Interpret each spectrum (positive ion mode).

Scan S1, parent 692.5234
95.0874 15
109.1048 25
137.0636 17
165.1245 17
184.0722 34 C5H15NO4P+
239.2391 34
248.1971 21
264.2633 16
284.1844 16 C15H26NO4+
291.0952 18
291.2241 24
313.2745 30 C19H37O3+
314.2750 22
339.2061 16 C19H32O3P+
349.1887 16
401.3922 18
435.3006 16
445.3026 16
508.2588 16
512.3675 16 C25H55NO7P+
519.3561 16
550.5372 17
551.5054 100 C35H67O4+
552.5097 78
553.5020 22
689.4873 20
689.5165 17
690.5236 30
-> Ion formula C37H75NO8P+; adduct and structure open. Class: Glycerophospholipids. It comes off at 10.3 min.

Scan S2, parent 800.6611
113.0574 6
135.1160 7 C10H15+
163.1486 6 C12H19+
184.0733 13 C9H12O4+•
195.0106 6
205.0034 6
208.0285 6
211.1999 6
250.2498 7
252.2702 8 C17H34N+
252.3074 7
264.2688 100 C18H34N+
265.2729 14
266.2710 6
282.2786 16 C18H36NO+
283.2794 7
337.2911 6 C25H37+
356.3477 7
456.7899 6
590.5859 7 C39H76NO2+
591.5862 8 C43H75+
602.5858 45 C40H76NO2+
603.5834 15 C44H75+
620.5966 30 C40H78NO3+
621.6099 8
782.6563 9
783.6638 12
796.4984 6
-> C46H90NO9+; most likely C46H89NO9 as [M+H]+. No structure assigned. It comes off at 13.0 min.

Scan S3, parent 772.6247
124.0866 4
149.0700 4
169.1176 4
184.0731 100 C5H15NO4P+
185.0784 6
195.0023 23
215.1901 5
247.1147 6
252.2716 5
255.2342 6
264.2685 11 C18H34N+
283.2863 4
284.1307 4
341.3132 5
405.3369 6 C26H45O3+
562.5515 4 C37H72NO2+
574.5524 7 C38H72NO2+
575.5516 4
576.5750 5
592.5657 8 C38H74NO3+
593.5682 6 C42H73O+
627.5381 4 C41H71O4+
711.5272 4
754.6241 5
755.6028 5
760.4829 5
-> Lipid: PC O-36:2 (C44H86NO7P, [M+H]+). It comes off at 9.8 min.

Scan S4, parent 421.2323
111.8556 5
120.9709 6
133.0625 6
135.1480 6
136.9286 5
141.0878 9 C6H14NaO2+
146.9814 52 C2H5NaO4P+
203.0475 19
203.7951 6
208.1025 4
221.0550 44 C6H15NaO5P+
248.0748 5
270.0886 5
271.1448 5
275.0110 5
275.0835 5
285.0191 5
285.1836 5
319.2843 7
321.1436 70 C12H27NaO6P+
322.1447 10
346.1455 5
348.2307 5
365.1645 6
375.9815 5
384.2438 6
419.2359 5
421.2317 100 C18H39NaO7P+ (precursor)
-> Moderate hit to Tri(butoxyethyl)phosphate, CCCCOCCOP(=O)(OCCOCCCC)OCCOCCCC; C18H39O7P as [M+Na]+. The formula is firmer than the structure. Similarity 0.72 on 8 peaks. It comes off at 7.2 min.

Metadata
Sample origin: Pseudomonas aeruginosa
Instrument: maXis
Run details: strain: PACF09; treatment: no bicarbonate (control)
Project: Bicarbonate and Pseudomonas 3D
Repository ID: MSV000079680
